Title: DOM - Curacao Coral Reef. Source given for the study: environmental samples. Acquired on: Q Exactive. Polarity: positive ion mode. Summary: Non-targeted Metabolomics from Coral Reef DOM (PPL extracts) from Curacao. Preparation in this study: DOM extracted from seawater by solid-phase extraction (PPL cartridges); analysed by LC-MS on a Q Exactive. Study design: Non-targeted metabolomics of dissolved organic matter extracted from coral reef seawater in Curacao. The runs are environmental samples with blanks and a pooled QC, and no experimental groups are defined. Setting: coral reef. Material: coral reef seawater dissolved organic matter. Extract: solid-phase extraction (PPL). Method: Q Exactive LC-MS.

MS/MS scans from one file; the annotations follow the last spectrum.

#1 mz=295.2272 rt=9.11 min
295.2260 ; intensité 1.000 "C18H31O3+ (precursor)"
277.2164 ; intensité 0.433 "C18H29O2+ (loss of H2O)"
107.0857 ; intensité 0.289 "C8H11+"
149.0962 ; intensité 0.177 "C10H13O+"
131.0856 ; intensité 0.172 "C10H11+"
121.1013 ; intensité 0.146 "C9H13+"
93.0700 ; intensité 0.142 "C7H9+"
81.0701 ; intensité 0.140 "C6H9+"
125.0962 ; intensité 0.133 "C8H13O+"
165.1275 ; intensité 0.127 "C11H17O+"
105.0700 ; intensité 0.125 "C8H9+"
95.0856 ; intensité 0.122 "C7H11+"
79.0545 ; intensité 0.121 "C6H7+"
109.1013 ; intensité 0.119 "C8H13+"
109.0649 ; intensité 0.113 "C7H9O+"
97.1013 ; intensité 0.108 "C7H13+"
151.1118 ; intensité 0.107 "C10H15O+"
99.0806 ; intensité 0.081 "C6H11O+"
113.0962 ; intensité 0.080 "C7H13O+"
189.1124 ; intensité 0.077
91.0543 ; intensité 0.075 "C7H7+"
167.1069 ; intensité 0.071 "C10H15O2+"
#2 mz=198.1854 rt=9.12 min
198.1853 ; intensité 1.000 "C12H24NO+ (precursor)"
163.1483 ; intensité 0.690 "C12H19+ (loss of H2O + NH3)"
83.0858 ; intensité 0.589 "C6H11+"
97.1013 ; intensité 0.428 "C7H13+"
181.1587 ; intensité 0.387 "C12H21O+ (loss of NH3)"
107.0856 ; intensité 0.274 "C8H11+ (loss of C4H13NO)"
81.0701 ; intensité 0.250 "C6H9+"
121.1013 ; intensité 0.191 "C9H13+ (loss of C3H11NO)"
95.0856 ; intensité 0.190 "C7H11+"
100.0758 ; intensité 0.190 "C5H10NO+ (loss of C7H14)"
111.0805 ; intensité 0.188 "C7H11O+ (loss of C5H13N)"
114.0915 ; intensité 0.182 "C6H12NO+ (loss of C6H12)"
97.0650 ; intensité 0.167 "C6H9O+"
93.0700 ; intensité 0.125 "C7H9+"
125.0962 ; intensité 0.123 "C8H13O+ (loss of C4H11N)"
91.0542 ; intensité 0.122
86.0602 ; intensité 0.120 "C4H8NO+"
128.1071 ; intensité 0.106 "C7H14NO+ (loss of C5H10)"
109.1012 ; intensité 0.100 "C8H13+ (loss of C4H11NO)"
123.1169 ; intensité 0.086 "C9H15+ (loss of C3H9NO)"
135.1165 ; intensité 0.084 "C10H15+ (loss of C2H9NO)"
124.1122 ; intensité 0.080 "C8H14N+ (loss of C4H10O)"
#3 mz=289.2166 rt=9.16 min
289.2162 ; intensité 1.000 "C19H29O2+ (precursor)"
271.2057 ; intensité 0.968 "C19H27O+ (loss of H2O)"
253.1953 ; intensité 0.679 "C19H25+ (loss of 2 H2O)"
88.0758 ; intensité 0.626
137.0961 ; intensité 0.552 "C9H13O+"
81.0701 ; intensité 0.521 "C6H9+"
229.1951 ; intensité 0.465 "C17H25+ (loss of C2H4O2)"
231.1745 ; intensité 0.462 "C16H23O+ (loss of C3H6O)"
119.0856 ; intensité 0.439 "C9H11+"
95.0856 ; intensité 0.387 "C7H11+"
213.1638 ; intensité 0.360 "C16H21+ (loss of C3H8O2)"
228.2044 ; intensité 0.342
147.1169 ; intensité 0.335 "C11H15+"
211.1482 ; intensité 0.308 "C16H19+ (loss of C3H10O2)"
106.0863 ; intensité 0.287
133.1012 ; intensité 0.287 "C10H13+"
171.1168 ; intensité 0.285 "C13H15+"
145.1013 ; intensité 0.266 "C11H13+"
139.1118 ; intensité 0.251 "C9H15O+"
109.1012 ; intensité 0.247 "C8H13+"
121.1013 ; intensité 0.242 "C9H13+"
159.1170 ; intensité 0.239 "C12H15+"
#4 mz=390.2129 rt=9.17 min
373.1861 ; intensité 1.000 "C18H29O8+ (loss of NH3)"
187.0966 ; intensité 0.968 "C9H15O4+"
111.0442 ; intensité 0.458 "C6H7O2+"
129.0548 ; intensité 0.187 "C6H9O3+"
169.0863 ; intensité 0.186 "C9H13O3+"
101.0599 ; intensité 0.165 "C5H9O2+"
227.1278 ; intensité 0.162 "C12H19O4+"
83.0494 ; intensité 0.091 "C5H7O+"
245.1389 ; intensité 0.086 "C12H21O5+"
95.0856 ; intensité 0.082 "C7H11+"
81.0702 ; intensité 0.069 "C6H9+"
123.0806 ; intensité 0.064 "C8H11O+"
165.0907 ; intensité 0.059 "C10H13O2+"
107.0854 ; intensité 0.054 "C8H11+"
167.1069 ; intensité 0.048 "C10H15O2+"
192.1383 ; intensité 0.048 "C12H18NO+"
147.0656 ; intensité 0.045 "C6H11O4+"
93.0700 ; intensité 0.045 "C7H9+"
105.0701 ; intensité 0.043 "C8H9+"
125.0963 ; intensité 0.042 "C8H13O+"
133.1013 ; intensité 0.039
121.1014 ; intensité 0.038
#5 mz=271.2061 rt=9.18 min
271.2046 ; intensité 1.000 "C19H27O+ (precursor)"
213.1640 ; intensité 0.486 "C16H21+ (loss of C3H6O)"
81.0701 ; intensité 0.410 "C6H9+"
211.1485 ; intensité 0.390 "C16H19+ (loss of C3H8O)"
253.1977 ; intensité 0.331
171.1169 ; intensité 0.319 "C13H15+"
95.0857 ; intensité 0.315 "C7H11+"
119.0857 ; intensité 0.311 "C9H11+"
187.1118 ; intensité 0.272 "C13H15O+ (loss of C6H12)"
229.1598 ; intensité 0.267 "C16H21O+ (loss of C3H6)"
173.0963 ; intensité 0.238 "C12H13O+ (loss of C7H14)"
133.1013 ; intensité 0.231 "C10H13+"
159.1171 ; intensité 0.231 "C12H15+"
109.1014 ; intensité 0.229 "C8H13+"
157.1011 ; intensité 0.227 "C12H13+"
185.1327 ; intensité 0.226 "C14H17+ (loss of C5H10O)"
169.1013 ; intensité 0.216 "C13H13+"
145.1013 ; intensité 0.210 "C11H13+"
183.1171 ; intensité 0.206 "C14H15+ (loss of C5H12O)"
121.1012 ; intensité 0.200 "C9H13+"
107.0856 ; intensité 0.195 "C8H11+"
147.1171 ; intensité 0.191 "C11H15+"
#6 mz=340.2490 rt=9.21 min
259.2059 ; intensité 1.000 "C18H27O+ (loss of CH7NO3)"
241.1953 ; intensité 0.829 "C18H25+ (loss of CH9NO4)"
277.2164 ; intensité 0.614 "C18H29O2+ (loss of CH5NO2)"
171.1169 ; intensité 0.248 "C13H15+"
322.2531 ; intensité 0.188
95.0856 ; intensité 0.175 "C7H11+"
185.1326 ; intensité 0.168 "C14H17+"
199.1482 ; intensité 0.123
109.1013 ; intensité 0.115 "C8H13+"
133.1013 ; intensité 0.107 "C10H13+"
93.0700 ; intensité 0.099 "C7H9+"
121.1013 ; intensité 0.098 "C9H13+"
107.0856 ; intensité 0.096 "C8H11+"
135.1169 ; intensité 0.081 "C10H15+"
163.1482 ; intensité 0.074 "C12H19+"
189.1275 ; intensité 0.073
81.0701 ; intensité 0.072 "C6H9+"
113.0962 ; intensité 0.071 "C7H13O+"
157.1014 ; intensité 0.070 "C12H13+"
145.1012 ; intensité 0.069 "C11H13+"
123.1169 ; intensité 0.067 "C9H15+"
121.0649 ; intensité 0.066 "C8H9O+"
#7 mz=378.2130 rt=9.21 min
201.1122 ; intensité 1.000 "C10H17O4+"
137.0598 ; intensité 0.381 "C8H9O2+"
111.0441 ; intensité 0.240 "C6H7O2+"
163.0755 ; intensité 0.166 "C10H11O2+"
143.0704 ; intensité 0.098 "C7H11O3+"
115.0754 ; intensité 0.075 "C6H11O2+"
181.0860 ; intensité 0.064 "C10H13O3+"
109.0285 ; intensité 0.059 "C6H5O2+"
129.0546 ; intensité 0.056 "C6H9O3+"
109.0648 ; intensité 0.048 "C7H9O+"
135.0440 ; intensité 0.045 "C8H7O2+"
225.1119 ; intensité 0.041
161.0813 ; intensité 0.040
83.0494 ; intensité 0.036
91.0544 ; intensité 0.036
97.0649 ; intensité 0.035
258.1938 ; intensité 0.030
167.1068 ; intensité 0.027
169.0863 ; intensité 0.022
107.0494 ; intensité 0.020
95.0856 ; intensité 0.020
361.1648 ; intensité 0.019
#8 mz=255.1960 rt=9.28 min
237.1853 ; intensité 1.000 "C15H25O2+ (loss of H2O)"
191.1796 ; intensité 0.774 "C14H23+ (loss of CH2O2 + H2O)"
109.1013 ; intensité 0.711 "C8H13+"
121.1013 ; intensité 0.548 "C9H13+"
219.1747 ; intensité 0.466 "C15H23O+ (loss of 2 H2O)"
107.0857 ; intensité 0.435 "C8H11+"
95.0857 ; intensité 0.365 "C7H11+"
179.1432 ; intensité 0.319 "C12H19O+ (loss of C3H8O2)"
177.1639 ; intensité 0.314 "C13H21+ (loss of C2H6O3)"
161.1327 ; intensité 0.299 "C12H17+ (loss of C3H10O3)"
135.1169 ; intensité 0.292 "C10H15+"
137.0963 ; intensité 0.262 "C9H13O+"
151.1120 ; intensité 0.227 "C10H15O+"
177.1278 ; intensité 0.184 "C12H17O+ (loss of C3H10O2)"
113.0598 ; intensité 0.172 "C6H9O2+"
123.0806 ; intensité 0.168 "C8H11O+"
175.1483 ; intensité 0.158 "C13H19+ (loss of C2H8O3)"
201.1639 ; intensité 0.147 "C15H21+ (loss of 3 H2O)"
111.0806 ; intensité 0.142 "C7H11O+"
83.0858 ; intensité 0.139 "C6H11+"
123.1169 ; intensité 0.134 "C9H15+"
163.1483 ; intensité 0.116 "C12H19+ (loss of C3H8O3)"
#9 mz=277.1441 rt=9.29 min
149.0235 ; intensité 1.000 "C8H5O3+"
175.0756 ; intensité 0.127 "C11H11O2+"
203.0704 ; intensité 0.091 "C12H11O3+ (loss of C4H10O)"
277.1441 ; intensité 0.034 "C16H21O4+ (precursor)"
161.0600 ; intensité 0.034
131.0857 ; intensité 0.018
179.1069 ; intensité 0.012
105.0701 ; intensité 0.010
#10 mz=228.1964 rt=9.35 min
95.0856 ; intensité 1.000 "C7H11+"
175.1482 ; intensité 0.657 "C13H19+ (loss of 2 H2O + NH3)"
109.1012 ; intensité 0.638 "C8H13+"
81.0701 ; intensité 0.415 "C6H9+"
83.0857 ; intensité 0.363 "C6H11+"
97.1012 ; intensité 0.265 "C7H13+"
193.1587 ; intensité 0.265 "C13H21O+ (loss of H2O + NH3)"
133.1012 ; intensité 0.221 "C10H13+ (loss of C3H13NO2)"
119.0856 ; intensité 0.185 "C9H11+"
147.1169 ; intensité 0.119 "C11H15+ (loss of C2H11NO2)"
93.0700 ; intensité 0.118 "C7H9+"
151.1482 ; intensité 0.115 "C11H19+ (loss of C2H7NO2)"
111.0805 ; intensité 0.104 "C7H11O+"
228.1957 ; intensité 0.103 "C13H26NO2+ (precursor)"
123.1168 ; intensité 0.087 "C9H15+"
97.0648 ; intensité 0.086 "C6H9O+"
211.1693 ; intensité 0.082 "C13H23O2+ (loss of NH3)"
137.0961 ; intensité 0.081
107.0856 ; intensité 0.081 "C8H11+"
149.1326 ; intensité 0.078 "C11H17+ (loss of C2H9NO2)"
105.0699 ; intensité 0.069 "C8H9+"
135.1168 ; intensité 0.062 "C10H15+ (loss of C3H11NO2)"
#11 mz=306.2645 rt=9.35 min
145.1225 ; intensité 1.000 "C8H17O2+"
289.2377 ; intensité 0.062 "C16H33O4+ (loss of NH3)"
233.1902 ; intensité 0.040
149.0963 ; intensité 0.037
243.1227 ; intensité 0.034
85.1014 ; intensité 0.027
141.0910 ; intensité 0.019
135.0806 ; intensité 0.017
180.1384 ; intensité 0.017
169.0861 ; intensité 0.016
187.0964 ; intensité 0.015
123.0438 ; intensité 0.014
99.0809 ; intensité 0.013
109.1011 ; intensité 0.012
288.2034 ; intensité 0.012
81.0701 ; intensité 0.012
217.1790 ; intensité 0.011
95.0856 ; intensité 0.010
183.1746 ; intensité 0.010
#12 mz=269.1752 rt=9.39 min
95.0857 ; intensité 1.000 "C7H11+"
109.1014 ; intensité 0.959 "C8H13+"
165.1641 ; intensité 0.703 "C12H21+"
269.1753 ; intensité 0.675 "C15H25O4+ (precursor)"
123.1170 ; intensité 0.653 "C9H15+"
163.1484 ; intensité 0.565 "C12H19+"
251.1645 ; intensité 0.467 "C15H23O3+ (loss of H2O)"
153.0912 ; intensité 0.467 "C9H13O2+"
209.1537 ; intensité 0.463 "C13H21O2+ (loss of C2H4O2)"
107.0857 ; intensité 0.449 "C8H11+"
121.1013 ; intensité 0.411 "C9H13+"
233.1539 ; intensité 0.338 "C15H21O2+ (loss of 2 H2O)"
137.0963 ; intensité 0.317 "C9H13O+"
135.1169 ; intensité 0.306 "C10H15+"
205.1591 ; intensité 0.303 "C14H21O+ (loss of CH2O2 + H2O)"
151.1484 ; intensité 0.296 "C11H19+"
139.0756 ; intensité 0.288 "C8H11O2+"
195.1018 ; intensité 0.275 "C11H15O3+ (loss of C4H10O)"
93.0701 ; intensité 0.265 "C7H9+"
81.0702 ; intensité 0.261 "C6H9+"
181.0863 ; intensité 0.258 "C10H13O3+ (loss of C5H12O)"
135.0806 ; intensité 0.249 "C9H11O+"
#13 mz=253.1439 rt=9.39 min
105.0336 ; intensité 1.000 "C7H5O+"
163.0754 ; intensité 0.927 "C10H11O2+ (loss of C4H10O2)"
98.9842 ; intensité 0.151
131.1067 ; intensité 0.032
95.0492 ; intensité 0.022
203.1794 ; intensité 0.019
193.0608 ; intensité 0.013
95.0856 ; intensité 0.013
107.0855 ; intensité 0.012
91.0543 ; intensité 0.012
235.1694 ; intensité 0.012
133.1011 ; intensité 0.010
147.1169 ; intensité 0.010
121.1012 ; intensité 0.010
#14 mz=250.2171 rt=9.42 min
208.2062 ; intensité 1.000 "C14H26N+ (loss of C2H2O)"
135.1169 ; intensité 0.372 "C10H15+"
250.2167 ; intensité 0.369 "C16H28NO+ (precursor)"
191.1795 ; intensité 0.233 "C14H23+ (loss of C2H5NO)"
138.0915 ; intensité 0.186 "C8H12NO+"
143.1068 ; intensité 0.172
107.0857 ; intensité 0.130 "C8H11+"
209.1902 ; intensité 0.126 "C14H25O+ (loss of C2H3N)"
152.1436 ; intensité 0.121 "C10H18N+ (loss of C6H10O)"
121.1013 ; intensité 0.080 "C9H13+"
83.0858 ; intensité 0.065 "C6H11+"
93.0700 ; intensité 0.059 "C7H9+"
153.1276 ; intensité 0.059 "C10H17O+ (loss of C6H11N)"
149.1326 ; intensité 0.052 "C11H17+"
95.0856 ; intensité 0.046 "C7H11+"
166.1593 ; intensité 0.043 "C11H20N+ (loss of C5H8O)"
124.1122 ; intensité 0.043 "C8H14N+"
101.0598 ; intensité 0.039
109.1012 ; intensité 0.035
194.1539 ; intensité 0.035
110.0966 ; intensité 0.034
165.1516 ; intensité 0.027
#15 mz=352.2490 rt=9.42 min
159.1171 ; intensité 1.000 "C12H15+"
271.2060 ; intensité 0.811 "C19H27O+ (loss of CH7NO3)"
185.1327 ; intensité 0.802 "C14H17+"
289.2165 ; intensité 0.739 "C19H29O2+ (loss of CH5NO2)"
317.2114 ; intensité 0.647 "C20H29O3+ (loss of H2O + NH3)"
201.1639 ; intensité 0.524 "C15H21+"
299.2009 ; intensité 0.449 "C20H27O2+ (loss of 2 H2O + NH3)"
291.1957 ; intensité 0.376 "C18H27O3+ (loss of C2H7NO)"
243.2110 ; intensité 0.246 "C18H27+"
229.1590 ; intensité 0.213
335.2219 ; intensité 0.203 "C20H31O4+ (loss of NH3)"
205.1226 ; intensité 0.158 "C13H17O2+"
253.1954 ; intensité 0.119 "C19H25+ (loss of CH9NO4)"
199.1483 ; intensité 0.111
245.1903 ; intensité 0.104 "C17H25O+"
231.1382 ; intensité 0.099
173.1326 ; intensité 0.068 "C13H17+"
143.0857 ; intensité 0.067 "C11H11+"
215.1434 ; intensité 0.062
247.1694 ; intensité 0.061 "C16H23O2+"
161.1326 ; intensité 0.057 "C12H17+"
187.1481 ; intensité 0.056 "C14H19+"
#16 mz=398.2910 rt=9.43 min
154.1229 ; intensité 1.000 "C9H16NO+"
172.1335 ; intensité 0.421 "C9H18NO2+"
362.2695 ; intensité 0.098 "C22H36NO3+ (loss of 2 H2O)"
109.1014 ; intensité 0.097 "C8H13+"
357.2045 ; intensité 0.056
380.2817 ; intensité 0.048
137.0963 ; intensité 0.037
226.1810 ; intensité 0.036
95.0857 ; intensité 0.032
93.0700 ; intensité 0.032
119.0856 ; intensité 0.030
81.0702 ; intensité 0.025
91.0543 ; intensité 0.021
180.1746 ; intensité 0.021
83.0859 ; intensité 0.020
107.0857 ; intensité 0.020
85.0651 ; intensité 0.020
121.1015 ; intensité 0.018
163.1481 ; intensité 0.017
147.0807 ; intensité 0.017
111.0806 ; intensité 0.016
97.0651 ; intensité 0.015
#17 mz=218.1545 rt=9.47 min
119.0494 ; intensité 1.000 "C8H7O+ (loss of C6H13N)"
218.1533 ; intensité 0.943 "C14H20NO+ (precursor)"
164.1073 ; intensité 0.680 "C10H14NO+ (loss of C4H6)"
146.0965 ; intensité 0.066 "C10H12N+ (loss of C4H8O)"
118.0653 ; intensité 0.060 "C8H8N+"
93.0701 ; intensité 0.034
91.0542 ; intensité 0.024
105.0703 ; intensité 0.022
112.1204 ; intensité 0.020
98.1046 ; intensité 0.019
109.0649 ; intensité 0.016
200.1528 ; intensité 0.016
97.1014 ; intensité 0.015
162.0914 ; intensité 0.014
84.0895 ; intensité 0.013
144.0894 ; intensité 0.013
91.0216 ; intensité 0.012
158.1049 ; intensité 0.012
83.0862 ; intensité 0.011
#18 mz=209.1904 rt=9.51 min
209.1902 ; intensité 1.000 "C14H25O+ (precursor)"
153.1276 ; intensité 0.770 "C10H17O+ (loss of C4H8)"
95.0857 ; intensité 0.471 "C7H11+"
135.1169 ; intensité 0.438 "C10H15+ (loss of C4H10O)"
125.0963 ; intensité 0.429 "C8H13O+ (loss of C6H12)"
163.0280 ; intensité 0.365
107.0857 ; intensité 0.319 "C8H11+"
109.1013 ; intensité 0.263 "C8H13+"
121.1013 ; intensité 0.216 "C9H13+ (loss of C5H12O)"
83.0858 ; intensité 0.204 "C6H11+"
93.0701 ; intensité 0.152 "C7H9+"
149.1328 ; intensité 0.134 "C11H17+ (loss of C3H8O)"
167.1433 ; intensité 0.131 "C11H19O+ (loss of C3H6)"
191.1796 ; intensité 0.130 "C14H23+ (loss of H2O)"
111.0806 ; intensité 0.129 "C7H11O+ (loss of C7H14)"
81.0702 ; intensité 0.124 "C6H9+"
85.1014 ; intensité 0.118 "C6H13+"
97.0650 ; intensité 0.109 "C6H9O+"
145.0173 ; intensité 0.104
133.1013 ; intensité 0.101
123.1170 ; intensité 0.090 "C9H15+ (loss of C5H10O)"
191.1433 ; intensité 0.087
#19 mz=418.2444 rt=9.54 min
201.1123 ; intensité 1.000 "C10H17O4+"
129.0547 ; intensité 0.596 "C6H9O3+"
111.0442 ; intensité 0.478 "C6H7O2+"
147.0654 ; intensité 0.283 "C6H11O4+"
401.2176 ; intensité 0.272 "C20H33O8+ (loss of NH3)"
183.1018 ; intensité 0.265 "C10H15O3+"
101.0599 ; intensité 0.201 "C5H9O2+"
329.1599 ; intensité 0.118
255.1593 ; intensité 0.059 "C14H23O4+"
83.0494 ; intensité 0.042 "C5H7O+"
311.1492 ; intensité 0.036
383.2066 ; intensité 0.021
345.1101 ; intensité 0.010
119.0857 ; intensité 0.010
#20 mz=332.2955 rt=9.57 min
219.1748 ; intensité 1.000 "C15H23O+"
332.2953 ; intensité 0.819 "C22H38NO+ (precursor)"
114.1280 ; intensité 0.390 "C7H16N+"
135.1170 ; intensité 0.122 "C10H15+"
127.1119 ; intensité 0.121 "C8H15O+"
95.0857 ; intensité 0.092 "C7H11+"
109.1014 ; intensité 0.060 "C8H13+"
107.0857 ; intensité 0.058 "C8H11+"
93.0700 ; intensité 0.053 "C7H9+"
314.2847 ; intensité 0.051 "C22H36N+ (loss of H2O)"
81.0702 ; intensité 0.051 "C6H9+"
121.1014 ; intensité 0.040
83.0858 ; intensité 0.040
91.0542 ; intensité 0.037
195.1384 ; intensité 0.035
191.1797 ; intensité 0.031
153.1276 ; intensité 0.030
112.1122 ; intensité 0.029
119.0855 ; intensité 0.025
163.1122 ; intensité 0.023
149.1328 ; intensité 0.022
133.1017 ; intensité 0.020
#21 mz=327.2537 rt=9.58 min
277.2165 ; intensité 1.000 "C18H29O2+ (loss of CH6O2)"
121.1013 ; intensité 0.954 "C9H13+"
139.1118 ; intensité 0.909 "C9H15O+"
113.0962 ; intensité 0.518 "C7H13O+"
81.0701 ; intensité 0.443 "C6H9+"
85.1014 ; intensité 0.440 "C6H13+"
95.0856 ; intensité 0.436 "C7H11+"
309.2425 ; intensité 0.418 "C19H33O3+ (loss of H2O)"
183.1381 ; intensité 0.400 "C11H19O2+"
217.1438 ; intensité 0.395 "C11H21O4+"
93.0700 ; intensité 0.368 "C7H9+"
295.2271 ; intensité 0.362 "C18H31O3+ (loss of CH4O)"
149.0963 ; intensité 0.284 "C10H13O+"
155.1068 ; intensité 0.275 "C9H15O2+"
107.0856 ; intensité 0.260 "C8H11+"
97.1013 ; intensité 0.198 "C7H13+"
99.0805 ; intensité 0.194 "C6H11O+"
141.1274 ; intensité 0.190 "C9H17O+"
79.0545 ; intensité 0.185 "C6H7+"
167.1069 ; intensité 0.164 "C10H15O2+"
131.0856 ; intensité 0.160 "C10H11+"
147.1170 ; intensité 0.155 "C11H15+"
#22 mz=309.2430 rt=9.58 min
309.2415 ; intensité 1.000 "C19H33O3+ (precursor)"
277.2165 ; intensité 0.918 "C18H29O2+ (loss of CH4O)"
99.0806 ; intensité 0.274 "C6H11O+"
151.1119 ; intensité 0.201 "C10H15O+"
81.0701 ; intensité 0.175 "C6H9+"
93.0700 ; intensité 0.171 "C7H9+"
95.0856 ; intensité 0.154 "C7H11+"
121.1013 ; intensité 0.144 "C9H13+"
107.0856 ; intensité 0.141 "C8H11+"
109.1013 ; intensité 0.103 "C8H13+"
165.1276 ; intensité 0.100 "C11H17O+"
95.0493 ; intensité 0.100 "C6H7O+"
79.0545 ; intensité 0.099 "C6H7+"
147.1169 ; intensité 0.084 "C11H15+"
135.1169 ; intensité 0.083 "C10H15+"
133.1012 ; intensité 0.082 "C10H13+"
119.0856 ; intensité 0.076 "C9H11+"
139.1118 ; intensité 0.075 "C9H15O+"
161.1327 ; intensité 0.075 "C12H17+"
125.0962 ; intensité 0.072 "C8H13O+"
291.1957 ; intensité 0.070
137.0963 ; intensité 0.069 "C9H13O+"
#23 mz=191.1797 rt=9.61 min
135.1169 ; intensité 1.000 "C10H15+ (loss of C4H8)"
107.0856 ; intensité 0.456 "C8H11+ (loss of C6H12)"
121.1013 ; intensité 0.332 "C9H13+ (loss of C5H10)"
119.0856 ; intensité 0.271 "C9H11+ (loss of C5H12)"
93.0700 ; intensité 0.208 "C7H9+ (loss of C7H14)"
191.1795 ; intensité 0.188 "C14H23+ (precursor)"
83.0857 ; intensité 0.160 "C6H11+"
91.0543 ; intensité 0.131 "C7H7+"
149.1326 ; intensité 0.116 "C11H17+ (loss of C3H6)"
105.0700 ; intensité 0.112 "C8H9+ (loss of C6H14)"
133.1013 ; intensité 0.073 "C10H13+ (loss of C4H10)"
79.0545 ; intensité 0.054 "C6H7+"
120.0934 ; intensité 0.048
109.1012 ; intensité 0.044 "C8H13+ (loss of C6H10)"
95.0856 ; intensité 0.040 "C7H11+ (loss of C7H12)"
148.1247 ; intensité 0.027
137.0962 ; intensité 0.025
109.0649 ; intensité 0.022
117.0700 ; intensité 0.021
123.1169 ; intensité 0.020
97.1013 ; intensité 0.018
81.0701 ; intensité 0.018
#24 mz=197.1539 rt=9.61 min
197.1538 ; intensité 1.000 "C12H21O2+ (precursor)"
123.0806 ; intensité 0.144 "C8H11O+ (loss of C4H10O)"
95.0857 ; intensité 0.128 "C7H11+"
127.0755 ; intensité 0.104 "C7H11O2+ (loss of C5H10)"
151.1483 ; intensité 0.058 "C11H19+ (loss of CH2O2)"
109.1013 ; intensité 0.058 "C8H13+ (loss of C4H8O2)"
81.0702 ; intensité 0.057 "C6H9+"
141.0911 ; intensité 0.052 "C8H13O2+ (loss of C4H8)"
109.0650 ; intensité 0.051 "C7H9O+ (loss of C5H12O)"
97.1013 ; intensité 0.051 "C7H13+"
83.0858 ; intensité 0.049 "C6H11+"
83.0494 ; intensité 0.030 "C5H7O+"
165.0701 ; intensité 0.022
126.0677 ; intensité 0.019
137.1325 ; intensité 0.015 "C10H17+ (loss of C2H4O2)"
123.1169 ; intensité 0.013 "C9H15+ (loss of C3H6O2)"
179.1432 ; intensité 0.012 "C12H19O+ (loss of H2O)"
85.0651 ; intensité 0.011 "C5H9O+"
137.0962 ; intensité 0.010 "C9H13O+ (loss of C3H8O)"
85.0286 ; intensité 0.009 "C4H5O2+"
79.0545 ; intensité 0.008 "C6H7+"
121.1014 ; intensité 0.008 "C9H13+ (loss of C3H8O2)"
#25 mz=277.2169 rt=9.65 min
89.0600 ; intensité 1.000
277.2169 ; intensité 0.909 "C18H29O2+ (precursor)"
151.0967 ; intensité 0.555
99.0443 ; intensité 0.452 "C5H7O2+"
121.1013 ; intensité 0.405 "C9H13+"
95.0858 ; intensité 0.396 "C7H11+"
107.0857 ; intensité 0.391 "C8H11+"
93.0701 ; intensité 0.377 "C7H9+"
109.1014 ; intensité 0.337 "C8H13+"
81.0702 ; intensité 0.316 "C6H9+"
259.1697 ; intensité 0.316
259.2060 ; intensité 0.286 "C18H27O+ (loss of H2O)"
119.0857 ; intensité 0.265 "C9H11+"
133.1013 ; intensité 0.256 "C10H13+"
135.1170 ; intensité 0.244 "C10H15+"
105.0701 ; intensité 0.234 "C8H9+"
133.0861 ; intensité 0.225
147.1170 ; intensité 0.200 "C11H15+"
79.0545 ; intensité 0.197 "C6H7+"
171.1171 ; intensité 0.193
131.0857 ; intensité 0.184 "C10H11+"
163.1119 ; intensité 0.178 "C11H15O+"

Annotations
1 (295.2272): Ion formula C18H31O3+; adduct and structure open. Confidence 1.00.
2 (198.1854): Level 3: related to the [M+H-H2O]+ ion of 3-hydroxylauric acid, CCCCCCCCCC(O)CC(=O)O, with +HN -O (-0.9840 Da). That gives C12H24NO+. Likely change: O replaced by NH (such as acid to amide).
3 (289.2166): Ion formula C19H29O2+; adduct and structure open. Confidence 1.00.
4 (390.2129): Ion formula C18H32NO8+; adduct and structure open. Confidence 1.00.
5 (271.2061): Ion formula C19H27O+; adduct and structure open. May be an in-source fragment of 3.
6 (340.2490): C19H34NO4+; most likely C19H30O4 as [M+NH4]+. No structure assigned.
7 (378.2130): C17H32NO8+; most likely C17H28O8 as [M+NH4]+. No structure assigned. Confidence 0.94.
8 (255.1960): Ion formula C15H27O3+; adduct and structure open.
9 (277.1441): C16H21O4+; most likely C16H20O4 as [M+H]+. No structure assigned.
10 (228.1964): Ion formula C13H26NO2+; adduct and structure open. Confidence 1.00.
11 (306.2645): Best ion formula, uncertain: C16H36NO4+.
12 (269.1752): Ion formula C15H25O4+; adduct and structure open.
13 (253.1439): C14H21O4+; most likely C14H20O4 as [M+H]+. No structure assigned. Confidence 0.98.
Ranked candidates for C14H20O4 [M+H]+: 1-(1-methoxypropan-2-yloxy)propan-2-yl benzoate, COCC(C)OCC(C)OC(=O)c1ccccc1 9% | 3-(3-methoxypropoxy)propyl benzoate, COCCCOCCCOC(=O)c1ccccc1 7% | 2-(2-methoxypropoxy)propyl benzoate, COC(C)COC(C)COC(=O)c1ccccc1 5% | other 79%
14 (250.2171): Ion formula C16H28NO+; adduct and structure open.
15 (352.2490): C20H34NO4+; most likely C20H30O4 as [M+NH4]+. No structure assigned. Confidence 0.99.
16 (398.2910): C22H40NO5+; most likely C22H39NO5 as [M+H]+. No structure assigned. Confidence 0.98.
Ranked candidates for C22H39NO5 [M+H]+: O=C(O)CCCCCCCCCCCC(=O)NCC1(CC(=O)O)CCCCC1 (in silico) 10% | other 90%
17 (218.1545): C14H20NO+; most likely C14H19NO as [M+H]+. No structure assigned. Class: Benzene and substituted derivatives. Confidence 0.98.
18 (209.1904): Ion formula C14H25O+; adduct and structure open.
19 (418.2444): [M+NH4]+ of C20H32O8. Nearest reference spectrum (AA-BD)2 cylic, O=C1CCCCC(=O)OCCCCOC(=O)CCCCC(=O)OCCCCO1; the fit is partial, so an isomer is as likely.
20 (332.2955): C22H38NO+; most likely C22H37NO as [M+H]+. No structure assigned.
21 (327.2537): C19H35O4+; most likely C19H34O4 as [M+H]+. No structure assigned.
22 (309.2430): Ion formula C19H33O3+; adduct and structure open. Confidence 1.00.
23 (191.1797): Ion formula C14H23+; adduct and structure open. May be an in-source fragment.
24 (197.1539): Ion formula C12H21O2+; adduct and structure open. Confidence 1.00.
25 (277.2169): Ion formula C18H29O2+; adduct and structure open.
